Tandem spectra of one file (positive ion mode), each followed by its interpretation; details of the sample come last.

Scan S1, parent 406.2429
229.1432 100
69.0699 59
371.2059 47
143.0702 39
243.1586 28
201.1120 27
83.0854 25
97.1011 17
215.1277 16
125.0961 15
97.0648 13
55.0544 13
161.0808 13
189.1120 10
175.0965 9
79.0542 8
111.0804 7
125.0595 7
Peaks explained: 371.2059 C19H31O7+, 229.1432 C12H21O4+, 143.0702 C7H11O3+, 69.0699 C5H9+. Likely formula C19H32O8 ([M+NH4]+, ion C19H36NO8+). Estimated probability 0.92. Eluted at 5.9 min.

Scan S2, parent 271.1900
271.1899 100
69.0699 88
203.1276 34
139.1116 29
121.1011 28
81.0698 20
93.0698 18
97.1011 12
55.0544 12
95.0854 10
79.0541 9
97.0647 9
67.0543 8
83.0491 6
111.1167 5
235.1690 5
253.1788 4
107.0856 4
Fragments: 203.1276 C10H19O4+, 139.1116 C9H15O+, 69.0699 C5H9+. Composition C15H27O4+; not identified further. Estimated probability 1.00. Eluted at 5.9 min.

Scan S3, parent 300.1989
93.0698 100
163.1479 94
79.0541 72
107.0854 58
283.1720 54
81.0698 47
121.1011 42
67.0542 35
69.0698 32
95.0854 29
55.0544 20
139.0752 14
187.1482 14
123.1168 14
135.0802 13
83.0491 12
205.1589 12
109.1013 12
Assigned ions: 163.1479 C12H19+, 107.0854 C8H11+, 93.0698 C7H9+, 79.0541 C6H7+. Composition C16H30NO2S+; not identified further. Estimated probability 0.93. Eluted at 5.8 min.

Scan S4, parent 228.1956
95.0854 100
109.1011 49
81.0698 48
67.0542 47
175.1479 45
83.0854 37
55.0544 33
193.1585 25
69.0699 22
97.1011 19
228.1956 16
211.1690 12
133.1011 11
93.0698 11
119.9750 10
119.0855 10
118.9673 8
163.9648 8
Main product ions: 109.1011 C8H13+, 95.0854 C7H11+, 81.0698 C6H9+. Composition C13H26NO2+; not identified further. Estimated probability 0.99. Eluted at 5.9 min.

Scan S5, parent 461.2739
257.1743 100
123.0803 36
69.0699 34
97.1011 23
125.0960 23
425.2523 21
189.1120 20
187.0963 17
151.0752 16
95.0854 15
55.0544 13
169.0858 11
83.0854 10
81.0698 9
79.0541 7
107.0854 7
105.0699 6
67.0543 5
Likely formula C23H40O9 ([M+H]+, ion C23H41O9+). Estimated probability 0.96. Eluted at 6.0 min.

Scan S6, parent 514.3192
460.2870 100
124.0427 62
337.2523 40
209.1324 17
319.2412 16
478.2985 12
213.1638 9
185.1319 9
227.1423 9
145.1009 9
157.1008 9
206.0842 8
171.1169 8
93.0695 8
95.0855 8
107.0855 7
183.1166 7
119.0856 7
Peaks explained: 478.2985 C27H44NO4S+, 460.2870 C27H42NO3S+, 337.2523 C24H33O+, 319.2412 C24H31+, 209.1324 C16H17+, 124.0427 C3H10NO2S+. Likely formula C27H47NO6S ([M+H]+, ion C27H48NO6S+). Likely class: Steroids and steroid derivatives. Estimated probability 0.94. Eluted at 5.8 min.
Possible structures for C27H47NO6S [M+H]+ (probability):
CC(CCC(=O)NCCS(C)(=O)=O)C1CCC2C3C(O)CC4CC(O)CCC4(C)C3CC(O)C12C, p=0.45
CC(CCC(=O)NCCS(C)(=O)=O)C1CCC2C3C(O)C(O)C4CC(O)CCC4(C)C3CCC12C (in silico), p=0.04
not listed, p=0.51

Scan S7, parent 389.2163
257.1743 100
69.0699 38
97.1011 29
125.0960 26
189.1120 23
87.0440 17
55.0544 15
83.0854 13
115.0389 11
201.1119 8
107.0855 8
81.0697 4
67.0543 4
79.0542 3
Fragment formulas: 257.1743 C14H25O4+, 69.0699 C5H9+. Likely formula C19H32O8 ([M+H]+, ion C19H33O8+). Estimated probability 0.95. Eluted at 6.0 min.
Possible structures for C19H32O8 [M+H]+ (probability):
CC(C)(COC(=O)CCCCCCCC(=O)O)COC(=O)CCCC(=O)O (in silico), p=0.21
not listed, p=0.79

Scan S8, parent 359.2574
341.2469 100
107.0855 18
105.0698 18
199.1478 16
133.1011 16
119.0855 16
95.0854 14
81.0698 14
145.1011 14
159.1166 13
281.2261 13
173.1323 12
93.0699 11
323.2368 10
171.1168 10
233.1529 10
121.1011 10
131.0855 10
Assigned ions: 341.2469 C23H33O2+, 107.0855 C8H11+, 105.0698 C8H9+. Composition C23H35O3+; not identified further. Likely class: Steroids and steroid derivatives. Estimated probability 1.00. Eluted at 6.0 min.

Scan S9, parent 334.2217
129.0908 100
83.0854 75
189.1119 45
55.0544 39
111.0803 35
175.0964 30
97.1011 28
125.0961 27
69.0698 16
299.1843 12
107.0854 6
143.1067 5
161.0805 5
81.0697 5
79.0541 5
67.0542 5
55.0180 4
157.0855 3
Main product ions: 189.1119 C9H17O4+, 175.0964 C8H15O4+, 129.0908 C7H13O2+, 111.0803 C7H11O+, 83.0854 C6H11+, 55.0544 C4H7+. Likely formula C16H28O6 ([M+NH4]+, ion C16H32NO6+). Estimated probability 0.97. Eluted at 5.8 min.

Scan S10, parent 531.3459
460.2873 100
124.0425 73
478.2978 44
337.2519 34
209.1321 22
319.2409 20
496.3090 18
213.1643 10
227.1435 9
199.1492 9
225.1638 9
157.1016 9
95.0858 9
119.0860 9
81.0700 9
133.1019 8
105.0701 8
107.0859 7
Main product ions: 496.3090 C27H46NO5S+, 478.2978 C27H44NO4S+, 460.2873 C27H42NO3S+, 124.0425 C3H10NO2S+. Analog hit: Met-CA | CSCCC(NC(=O)CCC(C)C1CCC2C3C(O)CC4CC(O)CCC4(C)C3CC(O)C12C)C(=O)O | [M+NH4]+ | delta -26.0157 | -C2H2. Likely C27H47NO6S, observed as [M+NH4]+. Reads as C2H2 fewer. The link is tentative. Eluted at 5.8 min.

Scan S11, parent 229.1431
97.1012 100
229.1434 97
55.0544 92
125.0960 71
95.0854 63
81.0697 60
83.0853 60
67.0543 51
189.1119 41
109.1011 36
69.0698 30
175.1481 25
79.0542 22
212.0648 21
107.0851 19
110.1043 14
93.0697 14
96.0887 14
Fragments: 125.0960 C8H13O+, 97.1012 C7H13+, 95.0854 C7H11+, 55.0544 C4H7+. Composition C12H21O4+; not identified further. Estimated probability 0.99. Eluted at 5.9 min.
Possible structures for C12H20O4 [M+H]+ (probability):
1,5-dioxacyclotetradecane-6,14-dione, O=C1CCCCCCCC(=O)OCCCO1, p=0.06
2-methyl-1,4-dioxacyclotridecane-5,13-dione, CC1COC(=O)CCCCCCCC(=O)O1, p=0.04
9-oxo-9-prop-2-enoxynonanoic acid, C=CCOC(=O)CCCCCCCC(=O)O (in silico), p=0.04
not listed, p=0.86

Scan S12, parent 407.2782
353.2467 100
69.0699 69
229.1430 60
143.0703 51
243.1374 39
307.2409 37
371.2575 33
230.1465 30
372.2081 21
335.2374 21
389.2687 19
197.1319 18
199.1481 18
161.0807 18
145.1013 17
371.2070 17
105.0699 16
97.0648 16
Fragments: 353.2467 C24H33O2+, 307.2409 C23H31+. C24H38O5, [M+H]+: 3-alpha-7-beta-12-keto or an isomer (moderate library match). CC(CCC(=O)O)C1CCC2C3C(O)CC4CC(O)CCC4(C)C3CC(=O)C12C. Belongs to Steroids and steroid derivatives. Eluted at 5.8 min.

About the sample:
Source: Mus musculus
Mass spectrometer: Q Exactive
Preparation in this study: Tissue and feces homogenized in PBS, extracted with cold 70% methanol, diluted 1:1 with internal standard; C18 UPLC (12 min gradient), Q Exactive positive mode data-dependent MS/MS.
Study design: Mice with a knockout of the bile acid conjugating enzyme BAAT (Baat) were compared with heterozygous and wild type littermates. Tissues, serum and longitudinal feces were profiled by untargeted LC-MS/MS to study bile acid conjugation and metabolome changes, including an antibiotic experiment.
Run details: material: blood serum; extract: 70% methanol; genotype: Baat knockout
Dataset: BAAT knockout mouse metabolome
Accession: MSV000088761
